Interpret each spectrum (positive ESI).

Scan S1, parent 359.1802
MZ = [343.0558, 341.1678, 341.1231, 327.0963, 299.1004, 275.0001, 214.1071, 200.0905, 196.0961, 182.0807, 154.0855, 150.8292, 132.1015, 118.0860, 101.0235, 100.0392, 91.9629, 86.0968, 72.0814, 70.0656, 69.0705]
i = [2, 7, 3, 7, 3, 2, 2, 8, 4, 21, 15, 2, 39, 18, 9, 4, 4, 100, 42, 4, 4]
ion = ["", "", "", "", "", "", "", "", "C10H14NO3+ loss of C6H13NO4", "C9H12NO3+ loss of C7H15NO4", "C8H12NO2+", "", "C6H14NO2+", "C5H12NO2+", "C4H5O3+", "", "", "C5H12N+", "C4H10N+", "", ""]
Best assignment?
Ion C16H27N2O7+, likely [M+H]+ of C16H26N2O7; structure open. Estimated probability 0.99. Retention 1.9 min.

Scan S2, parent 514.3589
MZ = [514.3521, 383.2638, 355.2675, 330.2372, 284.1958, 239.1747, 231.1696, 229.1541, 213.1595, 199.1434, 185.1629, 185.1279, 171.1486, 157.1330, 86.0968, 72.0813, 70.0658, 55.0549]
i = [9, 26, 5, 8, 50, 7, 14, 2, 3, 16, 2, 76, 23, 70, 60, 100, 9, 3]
ion = ["", "", "", "", "", "C13H23N2O2+", "C11H23N2O3+", "", "", "C10H19N2O2+", "", "C9H17N2O2+", "C9H19N2O+", "C8H17N2O+", "C5H12N+", "C4H10N+", "C4H8N+", ""]
What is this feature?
Ion C25H48N5O6+, likely [M+H]+ of C25H47N5O6; structure open. Estimated probability 1.00. Retention 1.9 min.

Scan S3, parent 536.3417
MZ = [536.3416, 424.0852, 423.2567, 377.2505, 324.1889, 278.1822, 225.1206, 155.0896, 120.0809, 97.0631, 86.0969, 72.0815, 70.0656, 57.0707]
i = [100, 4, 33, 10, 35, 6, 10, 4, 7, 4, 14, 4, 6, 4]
ion = ["C25H47N5NaO6+ precursor", "", "C19H36N4NaO5+ loss of C6H11NO", "", "", "C10H24N5O4+", "C9H18N2NaO3+", "C4H12N4NaO+", "C8H10N+", "C4H10NaO+", "C5H12N+", "C4H10N+", "C4H8N+", "C4H9+"]
What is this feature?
Ion C25H47N5NaO6+, likely [M+Na]+ of C25H47N5O6; structure open. Estimated probability 0.97. Retention 1.9 min.

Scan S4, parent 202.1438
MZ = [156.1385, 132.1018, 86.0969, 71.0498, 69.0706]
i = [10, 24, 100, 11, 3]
ion = ["C9H18NO+ loss of CH2O2", "C6H14NO2+ loss of C4H6O", "C5H12N+ loss of C5H8O3", "C4H7O+ loss of C6H13NO2", ""]
What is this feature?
Ion C10H20NO3+, likely [M+H]+ of C10H19NO3; structure open. Estimated probability 0.99. Retention 1.9 min.

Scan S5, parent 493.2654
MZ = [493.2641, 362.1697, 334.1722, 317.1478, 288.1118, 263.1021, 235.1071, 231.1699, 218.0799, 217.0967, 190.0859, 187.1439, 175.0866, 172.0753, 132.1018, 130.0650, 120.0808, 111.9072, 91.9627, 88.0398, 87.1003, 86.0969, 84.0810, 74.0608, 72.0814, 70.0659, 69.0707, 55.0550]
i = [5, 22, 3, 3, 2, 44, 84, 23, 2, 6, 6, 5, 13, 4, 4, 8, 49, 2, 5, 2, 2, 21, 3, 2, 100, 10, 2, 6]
ion = ["C24H37N4O7+ precursor", "", "", "", "", "C13H15N2O4+", "C12H15N2O3+", "C11H23N2O3+", "", "C12H13N2O2+", "C11H12NO2+", "C9H19N2O2+", "C10H11N2O+", "", "", "C9H8N+", "C8H10N+", "", "", "", "", "C5H12N+", "", "", "C4H10N+", "C4H8N+", "", "C4H7+"]
Annotation?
Ion C24H37N4O7+, likely [M+H]+ of C24H36N4O7; structure open. Class: Polypeptides. Estimated probability 1.00. Retention 1.9 min.

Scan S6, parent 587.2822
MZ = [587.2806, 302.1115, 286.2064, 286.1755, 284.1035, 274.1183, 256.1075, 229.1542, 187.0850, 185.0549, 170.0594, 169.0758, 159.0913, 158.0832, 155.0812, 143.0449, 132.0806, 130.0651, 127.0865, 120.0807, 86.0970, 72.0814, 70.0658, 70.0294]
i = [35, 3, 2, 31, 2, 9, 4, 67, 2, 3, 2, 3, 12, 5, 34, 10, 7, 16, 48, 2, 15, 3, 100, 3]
ion = ["C28H39N6O8+ precursor", "", "", "C13H24N3O4+", "", "C14H16N3O3+", "", "C11H21N2O3+", "", "", "", "", "C10H11N2+", "", "C7H11N2O2+", "C5H7N2O3+", "C9H10N+", "C9H8N+", "C6H11N2O+", "", "C5H12N+", "", "C4H8N+", ""]
What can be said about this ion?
Ion formula C28H39N6O8+; adduct and structure open. Estimated probability 1.00. Retention 1.9 min.

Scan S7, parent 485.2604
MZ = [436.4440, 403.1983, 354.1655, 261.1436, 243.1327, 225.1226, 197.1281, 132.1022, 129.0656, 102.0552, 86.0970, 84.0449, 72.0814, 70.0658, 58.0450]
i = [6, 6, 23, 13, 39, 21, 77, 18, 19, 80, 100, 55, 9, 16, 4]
ion = ["", "C20H27N4O5+ loss of C2H10O3", "C16H24N3O6+ loss of C6H13NO2", "", "", "C11H17N2O3+", "C10H17N2O2+", "C6H14NO2+", "C5H9N2O2+", "C4H8NO2+", "C5H12N+", "C4H6NO+", "C4H10N+", "C4H8N+", ""]
What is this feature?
Ion C22H37N4O8+, likely [M+H]+ of C22H36N4O8; structure open. Estimated probability 0.91. Retention 1.9 min.

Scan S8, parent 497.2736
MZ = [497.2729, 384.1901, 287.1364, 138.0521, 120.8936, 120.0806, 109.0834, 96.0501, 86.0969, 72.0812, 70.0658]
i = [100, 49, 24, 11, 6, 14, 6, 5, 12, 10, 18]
ion = ["C25H38N4NaO5+ precursor", "C19H27N3NaO4+ loss of C6H11NO", "C14H20N2NaO3+", "C5H9NNaO2+", "", "C8H10N+", "", "", "C5H12N+", "C4H10N+", "C4H8N+"]
Which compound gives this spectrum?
Ion C25H38N4NaO5+, likely [M+Na]+ of C25H38N4O5; structure open. Class: Polypeptides. Estimated probability 0.95. Retention 1.9 min.
Ranked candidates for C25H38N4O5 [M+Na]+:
- CCC(C)C(NC(=O)C1CCCN1C(=O)C(Cc1ccccc1)NC(=O)C(N)C(C)C)C(=O)O (in silico) (7%)
- CC(C)CC(NC(=O)C1CCCN1C(=O)C(Cc1ccccc1)NC(=O)C(N)C(C)C)C(=O)O (in silico) (6%)
- none of these (87%)

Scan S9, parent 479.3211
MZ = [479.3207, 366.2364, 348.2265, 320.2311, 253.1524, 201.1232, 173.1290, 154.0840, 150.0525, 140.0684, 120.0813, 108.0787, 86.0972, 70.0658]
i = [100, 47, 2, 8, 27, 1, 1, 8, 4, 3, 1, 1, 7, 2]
ion = ["C23H44N4NaO5+ precursor", "C17H33N3NaO4+ loss of C6H11NO", "", "C16H31N3NaO2+ loss of C7H13NO3", "C11H22N2NaO3+", "", "", "C6H13NNaO2+", "C6H9NNaO2+", "C5H11NNaO2+", "", "", "C5H12N+", ""]
Which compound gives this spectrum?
Ion C23H44N4NaO5+, likely [M+Na]+ of C23H44N4O5; structure open. Another ion of the same compound would help confirm this. Estimated probability 0.90. Retention 1.9 min.

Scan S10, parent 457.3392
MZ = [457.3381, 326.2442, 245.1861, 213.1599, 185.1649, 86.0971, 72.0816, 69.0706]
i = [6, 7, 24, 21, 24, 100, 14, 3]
ion = ["C23H45N4O5+ precursor", "C17H32N3O3+ loss of C6H13NO2", "C12H25N2O3+", "C11H21N2O2+", "C10H21N2O+", "C5H12N+", "C4H10N+", ""]
Annotation?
Ion C23H45N4O5+, likely [M+H]+ of C23H44N4O5; structure open. Estimated probability 0.98. Retention 1.9 min.

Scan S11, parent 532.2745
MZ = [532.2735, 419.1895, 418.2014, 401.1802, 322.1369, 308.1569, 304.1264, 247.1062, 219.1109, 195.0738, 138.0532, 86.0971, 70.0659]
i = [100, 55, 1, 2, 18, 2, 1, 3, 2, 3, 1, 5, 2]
ion = ["C24H39N5NaO7+ precursor", "C18H28N4NaO6+ loss of C6H11NO", "", "", "", "", "", "C11H16N2NaO3+", "C10H16N2NaO2+", "C7H12N2NaO3+", "", "C5H12N+", "C4H8N+"]
Annotation?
Ion C24H39N5NaO7+, likely [M+Na]+ of C24H39N5O7; structure open. Another ion of the same compound would help confirm this. Estimated probability 0.92. Retention 1.9 min.

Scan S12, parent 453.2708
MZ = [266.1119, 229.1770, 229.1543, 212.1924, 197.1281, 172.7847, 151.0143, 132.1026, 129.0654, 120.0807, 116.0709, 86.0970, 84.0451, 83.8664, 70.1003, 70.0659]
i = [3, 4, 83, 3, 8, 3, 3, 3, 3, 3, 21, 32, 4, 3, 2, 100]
ion = ["", "", "C11H21N2O3+", "", "C10H17N2O2+", "", "", "", "", "", "C5H10NO2+", "C5H12N+", "C4H6NO+", "", "", "C4H8N+"]
Best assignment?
Ion formula C22H37N4O6+; adduct and structure open. Estimated probability 1.00. Retention 2.0 min.

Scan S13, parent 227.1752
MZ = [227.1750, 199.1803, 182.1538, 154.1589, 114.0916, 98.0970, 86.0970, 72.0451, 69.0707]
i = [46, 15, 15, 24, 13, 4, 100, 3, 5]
ion = ["C12H23N2O2+ precursor", "C11H23N2O+ loss of CO", "C11H20NO+ loss of CH3NO", "C10H20N+ loss of C2H3NO2", "C6H12NO+ loss of C6H11NO", "", "C5H12N+ loss of C7H11NO2", "", "C5H9+ loss of C7H14N2O2"]
Annotation?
Ion formula C12H23N2O2+; adduct and structure open. Class: Carboxylic acids and derivatives. Estimated probability 1.00. Retention 2.0 min.

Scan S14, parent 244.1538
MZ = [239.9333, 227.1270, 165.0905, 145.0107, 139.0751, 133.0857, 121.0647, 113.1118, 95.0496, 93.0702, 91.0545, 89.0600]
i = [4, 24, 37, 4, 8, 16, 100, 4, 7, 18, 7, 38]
ion = ["", "C12H19O4+ loss of NH3", "C10H13O2+ loss of C2H9NO2", "", "C8H11O2+ loss of C4H11NO2", "C6H13O3+ loss of C6H9NO", "C8H9O+ loss of C4H13NO3", "", "C6H7O+ loss of C6H15NO3", "C7H9+ loss of C5H13NO4", "C7H7+ loss of C5H15NO4", "C4H9O2+ loss of C8H13NO2"]
Annotation?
Ion formula C12H22NO4+; adduct and structure open. Estimated probability 0.99. Retention 2.0 min.

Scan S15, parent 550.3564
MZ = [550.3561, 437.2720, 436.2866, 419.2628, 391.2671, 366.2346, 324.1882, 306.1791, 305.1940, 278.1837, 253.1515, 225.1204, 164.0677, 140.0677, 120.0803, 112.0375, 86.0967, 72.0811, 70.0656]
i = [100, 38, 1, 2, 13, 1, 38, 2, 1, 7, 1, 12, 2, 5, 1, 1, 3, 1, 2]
ion = ["C26H49N5NaO6+ precursor", "C20H38N4NaO5+ loss of C6H11NO", "", "C20H36N4NaO4+ loss of C6H13NO2", "C19H36N4NaO3+ loss of C7H13NO3", "", "C11H26N5O6+", "C14H25N3NaO3+", "", "C13H25N3NaO2+", "", "", "", "C5H11NNaO2+", "", "", "C5H12N+", "", "C4H8N+"]
What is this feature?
Ion C26H49N5NaO6+, likely [M+Na]+ of C26H49N5O6; structure open. Estimated probability 0.99. Retention 2.0 min.

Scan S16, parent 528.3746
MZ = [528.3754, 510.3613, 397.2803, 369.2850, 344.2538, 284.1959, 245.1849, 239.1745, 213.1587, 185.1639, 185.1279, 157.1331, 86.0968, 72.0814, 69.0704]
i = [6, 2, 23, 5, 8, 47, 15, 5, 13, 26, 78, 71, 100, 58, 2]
ion = ["C26H50N5O6+ precursor", "", "C20H37N4O4+ loss of C6H13NO2", "C19H37N4O3+ loss of C7H13NO3", "C17H34N3O4+ loss of C9H16N2O2", "C14H26N3O3+", "", "", "", "", "C9H17N2O2+", "C8H17N2O+", "C5H12N+", "C4H10N+", ""]
Annotation?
Ion C26H50N5O6+, likely [M+H]+ of C26H49N5O6; structure open. Estimated probability 1.00. Retention 2.0 min.

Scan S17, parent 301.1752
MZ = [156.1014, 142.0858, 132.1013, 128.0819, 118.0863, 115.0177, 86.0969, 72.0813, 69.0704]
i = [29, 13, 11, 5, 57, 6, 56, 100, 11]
ion = ["C8H14NO2+ loss of C6H11NO3", "C7H12NO2+ loss of C7H13NO3", "C6H14NO2+ loss of C8H11NO3", "", "C5H12NO2+ loss of C9H13NO3", "", "C5H12N+", "C4H10N+", "C5H9+"]
What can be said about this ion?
Ion C14H25N2O5+, likely [M+H]+ of C14H24N2O5; structure open. Class: Carboxylic acids and derivatives. Estimated probability 0.96. Retention 2.0 min.

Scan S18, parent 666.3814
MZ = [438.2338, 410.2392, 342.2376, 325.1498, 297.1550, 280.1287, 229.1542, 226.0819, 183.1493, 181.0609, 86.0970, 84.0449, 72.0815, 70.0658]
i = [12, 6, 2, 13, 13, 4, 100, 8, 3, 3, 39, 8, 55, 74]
ion = ["C20H32N5O6+", "", "", "", "", "C13H18N3O4+", "C11H21N2O3+", "C9H12N3O4+", "", "", "C5H12N+", "C4H6NO+", "C4H10N+", "C4H8N+"]
Annotation?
Ion C31H52N7O9+, likely [M+H]+ of C31H51N7O9; structure open. Estimated probability 0.98. Retention 2.1 min.

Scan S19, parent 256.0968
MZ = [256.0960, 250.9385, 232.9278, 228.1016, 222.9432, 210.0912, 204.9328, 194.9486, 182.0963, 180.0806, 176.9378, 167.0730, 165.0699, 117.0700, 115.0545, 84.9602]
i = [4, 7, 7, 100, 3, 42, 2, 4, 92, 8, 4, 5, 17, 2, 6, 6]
ion = ["C15H14NO3+ precursor", "", "", "C14H14NO2+ loss of CO", "", "C14H12NO+ loss of CH2O2", "", "", "C13H12N+ loss of C2H2O3", "C13H10N+ loss of C2H4O3", "", "", "C13H9+ loss of C2H5NO3", "", "C9H7+ loss of C6H7NO3", ""]
Identity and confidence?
Ion C15H14NO3+, likely [M+H]+ of C15H13NO3; structure open. Estimated probability 0.80. Retention 2.1 min.
Ranked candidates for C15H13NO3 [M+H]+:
- O=Cc1ccc2n1C(Cc1ccccc1)C(=O)OC2 (31%)
- none of these (69%)

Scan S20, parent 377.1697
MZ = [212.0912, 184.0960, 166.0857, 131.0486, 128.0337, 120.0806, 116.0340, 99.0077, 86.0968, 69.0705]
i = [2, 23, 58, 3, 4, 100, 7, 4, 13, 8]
ion = ["", "C9H14NO3+ loss of C10H11NO3", "C9H12NO2+", "", "C5H6NO3+", "C8H10N+", "C4H6NO3+", "", "C5H12N+", "C5H9+"]
Which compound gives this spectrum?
Ion C19H25N2O6+, likely [M+H]+ of C19H24N2O6; structure open. Estimated probability 0.99. Retention 2.1 min.
Ranked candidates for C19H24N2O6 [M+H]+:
- CCC(C)C(NC(=O)C=CC(=O)O)C(=O)NC(Cc1ccccc1)C(=O)O (in silico) (10%)
- none of these (90%)

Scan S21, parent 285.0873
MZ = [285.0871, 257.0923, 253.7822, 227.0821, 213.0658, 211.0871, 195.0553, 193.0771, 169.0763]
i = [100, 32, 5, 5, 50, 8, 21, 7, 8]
ion = ["C15H13N2O4+ precursor", "C14H13N2O3+ loss of CO", "", "C13H11N2O2+ loss of C2H2O2", "C12H9N2O2+ loss of C3H4O2", "C13H11N2O+ loss of C2H2O3", "C12H7N2O+ loss of C3H6O3", "C13H9N2+ loss of C2H4O4", "C11H9N2+ loss of C4H4O4"]
What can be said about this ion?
Ion C15H13N2O4+, likely [M+H]+ of C15H12N2O4; structure open. Estimated probability 0.97. Retention 2.2 min.
Ranked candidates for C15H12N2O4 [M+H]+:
- O=C(O)c1cc2c([nH]c3ccccc32)c(C(=O)CCO)n1 (in silico) (12%)
- CC(O)C(=O)c1nc(C(=O)O)cc2c1[nH]c1ccccc12 (in silico) (3%)
- O=C(CC(O)C(=O)O)c1nccc2c1[nH]c1ccccc12 (in silico) (3%)
- none of these (82%)

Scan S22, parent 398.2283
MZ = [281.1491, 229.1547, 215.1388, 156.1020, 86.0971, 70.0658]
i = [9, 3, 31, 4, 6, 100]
ion = ["C14H21N2O4+ loss of C5H11NO2", "", "C10H19N2O3+ loss of C9H13NO3", "", "C5H12N+", "C4H8N+"]
Which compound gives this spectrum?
Ion C19H32N3O6+, likely [M+H]+ of C19H31N3O6; structure open. Estimated probability 0.98. Retention 2.3 min.

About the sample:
Organism or sample type: Solanum tuberosum
Acquired on: Orbitrap
Study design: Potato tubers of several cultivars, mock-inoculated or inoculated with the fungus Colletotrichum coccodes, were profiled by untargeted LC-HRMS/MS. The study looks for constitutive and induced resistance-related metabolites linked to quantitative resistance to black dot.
Sample: material: tuber skin (periderm); extract: methanol with 1% acetic acid
Accession: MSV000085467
